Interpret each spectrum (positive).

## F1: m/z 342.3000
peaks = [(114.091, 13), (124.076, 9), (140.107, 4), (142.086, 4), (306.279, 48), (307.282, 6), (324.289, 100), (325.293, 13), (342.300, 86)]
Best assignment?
Ion C20H40NO3+, likely [M+H]+ of C20H39NO3; structure open. Observed at 411 s.

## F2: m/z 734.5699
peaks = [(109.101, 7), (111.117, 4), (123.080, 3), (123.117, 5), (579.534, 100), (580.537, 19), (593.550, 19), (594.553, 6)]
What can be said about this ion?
The ion is C40H81NO8P+. Likely class: Glycerophospholipids. Observed at 509 s.

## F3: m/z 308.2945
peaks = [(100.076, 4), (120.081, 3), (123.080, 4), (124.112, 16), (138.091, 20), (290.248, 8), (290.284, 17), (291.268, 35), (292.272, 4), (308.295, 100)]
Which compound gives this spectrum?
The ion is C20H38NO+. Observed at 421 s.

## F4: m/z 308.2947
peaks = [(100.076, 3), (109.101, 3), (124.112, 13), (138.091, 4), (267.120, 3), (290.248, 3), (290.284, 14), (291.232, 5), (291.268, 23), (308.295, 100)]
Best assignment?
The ion is C20H38NO+. Observed at 426 s.

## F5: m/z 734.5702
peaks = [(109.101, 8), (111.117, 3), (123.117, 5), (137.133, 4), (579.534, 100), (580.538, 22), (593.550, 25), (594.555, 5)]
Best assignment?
The ion is C40H81NO8P+. Likely class: Glycerophospholipids. Observed at 476 s.

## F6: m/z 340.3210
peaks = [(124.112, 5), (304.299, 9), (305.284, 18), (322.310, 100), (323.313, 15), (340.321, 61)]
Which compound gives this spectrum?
Ion C21H42NO2+, likely [M+H]+ of C21H41NO2; structure open. Observed at 427 s.
Chance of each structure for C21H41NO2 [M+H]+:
- CCCCCCCCCCCCC1CC(O)CC2(CCCCN2)O1 (in silico) (0.10)
- something else (0.90)

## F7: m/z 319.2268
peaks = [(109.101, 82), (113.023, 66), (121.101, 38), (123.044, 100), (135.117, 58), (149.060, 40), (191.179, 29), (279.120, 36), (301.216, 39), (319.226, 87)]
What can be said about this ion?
The ion is C20H31O3+. Observed at 428 s.

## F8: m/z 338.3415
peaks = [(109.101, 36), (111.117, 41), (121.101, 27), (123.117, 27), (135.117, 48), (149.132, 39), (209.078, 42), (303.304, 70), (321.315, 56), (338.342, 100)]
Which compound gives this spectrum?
Level 3: C22H43NO | [M+H]+ | FA 22:1 amide or isomer. Belongs to fatty acid amide. Observed at 500 s.

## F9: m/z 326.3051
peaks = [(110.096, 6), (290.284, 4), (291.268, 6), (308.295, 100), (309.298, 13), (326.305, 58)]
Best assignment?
Ion C20H40NO2+, likely [M+H]+ of C20H39NO2; structure open. Observed at 428 s.
Chance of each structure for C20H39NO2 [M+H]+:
- 2-amino-1-hydroxyicos-11-en-3-one, CCCCCCCCC=CCCCCCCCC(=O)C(N)CO (0.07)
- CCCCCCCCCCCC1CC(O)CC2(CCCCN2)O1 (in silico) (0.03)
- something else (0.90)

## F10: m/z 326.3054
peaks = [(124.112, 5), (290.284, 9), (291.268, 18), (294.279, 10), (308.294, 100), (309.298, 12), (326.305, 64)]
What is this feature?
Ion C20H40NO2+, likely [M+H]+ of C20H39NO2; structure open. Observed at 418 s.
Chance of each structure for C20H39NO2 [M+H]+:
- 2-amino-1-hydroxyicos-11-en-3-one, CCCCCCCCC=CCCCCCCCC(=O)C(N)CO (0.07)
- CCCCCCCCCCCC1CC(O)CC2(CCCCN2)O1 (in silico) (0.03)
- something else (0.90)

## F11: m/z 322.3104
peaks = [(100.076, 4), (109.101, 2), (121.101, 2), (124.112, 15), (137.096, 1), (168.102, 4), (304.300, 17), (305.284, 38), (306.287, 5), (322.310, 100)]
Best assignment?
The ion is C21H40NO+. Observed at 424 s.

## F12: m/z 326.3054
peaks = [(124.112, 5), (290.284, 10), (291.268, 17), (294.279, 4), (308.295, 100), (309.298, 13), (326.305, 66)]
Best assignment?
Ion C20H40NO2+, likely [M+H]+ of C20H39NO2; structure open. Observed at 423 s.
Chance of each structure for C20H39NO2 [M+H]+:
- 2-amino-1-hydroxyicos-11-en-3-one, CCCCCCCCC=CCCCCCCCC(=O)C(N)CO (0.07)
- CCCCCCCCCCCC1CC(O)CC2(CCCCN2)O1 (in silico) (0.03)
- something else (0.90)

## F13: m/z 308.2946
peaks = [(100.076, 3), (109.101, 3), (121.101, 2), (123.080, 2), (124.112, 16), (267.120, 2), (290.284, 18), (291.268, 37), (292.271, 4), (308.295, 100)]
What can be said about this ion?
The ion is C20H38NO+. Observed at 416 s.

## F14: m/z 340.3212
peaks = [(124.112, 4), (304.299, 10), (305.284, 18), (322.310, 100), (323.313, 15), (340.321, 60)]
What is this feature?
Ion C21H42NO2+, likely [M+H]+ of C21H41NO2; structure open. Observed at 422 s.
Chance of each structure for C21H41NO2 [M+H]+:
- CCCCCCCCCCCCC1CC(O)CC2(CCCCN2)O1 (in silico) (0.10)
- something else (0.90)

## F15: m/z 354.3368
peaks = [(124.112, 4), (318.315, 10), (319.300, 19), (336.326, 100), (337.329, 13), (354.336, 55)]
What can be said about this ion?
Ion C22H44NO2+, likely [M+H]+ of C22H43NO2; structure open. Observed at 434 s.
Chance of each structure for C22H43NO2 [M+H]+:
- 4-[[(Z)-octadec-9-enyl]amino]butanoic acid, CCCCCCCCC=CCCCCCCCCNCCCC(=O)O (0.10)
- something else (0.90)

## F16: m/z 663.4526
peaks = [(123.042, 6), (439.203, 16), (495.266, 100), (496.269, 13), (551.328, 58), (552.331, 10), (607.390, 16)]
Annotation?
[M+H]+ of Tris(2,4-di-tert-butylphenyl)phosphate (C42H63O4P); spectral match. CC(C)(C)c1ccc(OP(=O)(Oc2ccc(C(C)(C)C)cc2C(C)(C)C)Oc2ccc(C(C)(C)C)cc2C(C)(C)C)c(C(C)(C)C)c1. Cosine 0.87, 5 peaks. Observed at 506 s.

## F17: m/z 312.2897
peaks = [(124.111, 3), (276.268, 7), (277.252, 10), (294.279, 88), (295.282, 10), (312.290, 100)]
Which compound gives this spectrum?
The ion is C19H38NO2+. This ion alone may not settle the call. Observed at 414 s.

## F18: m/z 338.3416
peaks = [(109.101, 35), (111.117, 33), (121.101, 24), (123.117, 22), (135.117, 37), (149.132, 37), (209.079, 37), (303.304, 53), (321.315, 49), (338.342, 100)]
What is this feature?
C22H43NO, [M+H]+: FA 22:1 amide or an isomer (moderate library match). Double-bond position and branching are not determined. Observed at 505 s.

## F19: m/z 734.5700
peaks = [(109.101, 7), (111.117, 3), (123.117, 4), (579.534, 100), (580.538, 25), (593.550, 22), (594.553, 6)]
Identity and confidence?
The ion is C40H81NO8P+. Likely class: Glycerophospholipids. Observed at 482 s.

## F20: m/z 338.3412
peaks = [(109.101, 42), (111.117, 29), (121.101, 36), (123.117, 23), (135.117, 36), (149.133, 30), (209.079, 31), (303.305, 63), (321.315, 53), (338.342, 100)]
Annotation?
Level 3: C22H43NO | [M+H]+ | FA 22:1 amide or isomer. Double-bond position and branching are not determined. Observed at 516 s.

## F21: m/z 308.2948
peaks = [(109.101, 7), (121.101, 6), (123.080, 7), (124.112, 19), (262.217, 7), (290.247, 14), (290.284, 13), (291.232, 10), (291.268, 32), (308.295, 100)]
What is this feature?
The ion is C20H38NO+. Observed at 431 s.

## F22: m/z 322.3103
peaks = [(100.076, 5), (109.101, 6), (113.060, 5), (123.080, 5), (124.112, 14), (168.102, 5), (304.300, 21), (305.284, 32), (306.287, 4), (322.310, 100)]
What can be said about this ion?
The ion is C21H40NO+. Observed at 429 s.

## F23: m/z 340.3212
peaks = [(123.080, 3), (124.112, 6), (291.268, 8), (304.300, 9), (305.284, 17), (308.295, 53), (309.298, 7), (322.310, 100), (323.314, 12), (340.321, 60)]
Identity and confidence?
Ion C21H42NO2+, likely [M+H]+ of C21H41NO2; structure open. Observed at 432 s.

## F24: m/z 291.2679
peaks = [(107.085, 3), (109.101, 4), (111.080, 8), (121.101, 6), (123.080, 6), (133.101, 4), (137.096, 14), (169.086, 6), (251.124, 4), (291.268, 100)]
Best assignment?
The ion is C20H35O+. Observed at 410 s.

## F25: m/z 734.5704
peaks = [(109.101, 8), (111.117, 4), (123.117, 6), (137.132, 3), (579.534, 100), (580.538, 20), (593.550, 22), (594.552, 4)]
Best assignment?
The ion is C40H81NO8P+. Likely class: Glycerophospholipids. Observed at 487 s.

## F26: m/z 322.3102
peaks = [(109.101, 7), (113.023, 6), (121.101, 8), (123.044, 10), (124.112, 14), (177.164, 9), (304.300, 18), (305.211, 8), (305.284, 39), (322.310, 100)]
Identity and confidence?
The ion is C21H40NO+. Observed at 419 s.

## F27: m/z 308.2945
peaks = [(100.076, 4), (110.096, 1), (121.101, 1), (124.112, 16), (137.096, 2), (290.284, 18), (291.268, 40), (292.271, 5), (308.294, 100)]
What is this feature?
The ion is C20H38NO+. Observed at 410 s.

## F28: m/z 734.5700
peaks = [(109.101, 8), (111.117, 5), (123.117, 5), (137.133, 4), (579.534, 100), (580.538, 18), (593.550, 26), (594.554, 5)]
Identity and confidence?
The ion is C40H81NO8P+. Likely class: Glycerophospholipids. Observed at 492 s.

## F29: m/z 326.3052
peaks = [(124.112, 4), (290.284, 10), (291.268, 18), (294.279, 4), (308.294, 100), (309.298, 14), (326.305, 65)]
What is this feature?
Ion C20H40NO2+, likely [M+H]+ of C20H39NO2; structure open. Observed at 413 s.
Chance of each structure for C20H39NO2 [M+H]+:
- 2-amino-1-hydroxyicos-11-en-3-one, CCCCCCCCC=CCCCCCCCC(=O)C(N)CO (0.07)
- CCCCCCCCCCCC1CC(O)CC2(CCCCN2)O1 (in silico) (0.03)
- something else (0.90)

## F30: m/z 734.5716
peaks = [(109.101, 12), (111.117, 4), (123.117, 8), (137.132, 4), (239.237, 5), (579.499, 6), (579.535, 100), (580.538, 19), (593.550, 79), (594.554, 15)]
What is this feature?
Lipid: PE 35:0 (C40H80NO8P, [M+H]+). Observed at 652 s.

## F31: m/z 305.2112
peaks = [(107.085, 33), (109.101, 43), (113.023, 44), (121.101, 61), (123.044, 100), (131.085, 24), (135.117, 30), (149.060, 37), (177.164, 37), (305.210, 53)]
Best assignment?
The ion is C19H29O3+. Observed at 418 s.

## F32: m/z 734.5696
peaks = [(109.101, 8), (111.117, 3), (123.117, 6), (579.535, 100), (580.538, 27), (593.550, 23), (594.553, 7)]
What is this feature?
The ion is C40H81NO8P+. Likely class: Glycerophospholipids. Observed at 498 s.

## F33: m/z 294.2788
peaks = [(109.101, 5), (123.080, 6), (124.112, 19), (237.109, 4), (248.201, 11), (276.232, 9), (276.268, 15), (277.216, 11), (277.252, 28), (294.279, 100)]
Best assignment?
The ion is C19H36NO+. Observed at 410 s.

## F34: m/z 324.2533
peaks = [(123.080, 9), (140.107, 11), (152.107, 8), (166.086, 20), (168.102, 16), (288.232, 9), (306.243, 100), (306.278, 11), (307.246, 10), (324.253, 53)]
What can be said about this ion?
Ion C19H34NO3+, likely [M+H]+ of C19H33NO3; structure open. Observed at 435 s.
Chance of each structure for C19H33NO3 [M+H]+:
- Melophlin C, CCCCCCCC(C)CCCC(O)=C1C(=O)C(C)N(C)C1=O (0.04)
- Melophlin O, CCC(C)CCCCCCCCC(O)=C1C(=O)C(C)N(C)C1=O (0.03)
- Melophlin N, CC(C)CCCCCCCCCC(O)=C1C(=O)C(C)N(C)C1=O (0.03)
- something else (0.90)

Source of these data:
Species: Streptomyces sp.
MS platform: Q Exactive
Method: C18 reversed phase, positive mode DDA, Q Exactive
Medium: ISP-2 agar
Time: 14 days
Extract: methanol
Material: culture extract
Data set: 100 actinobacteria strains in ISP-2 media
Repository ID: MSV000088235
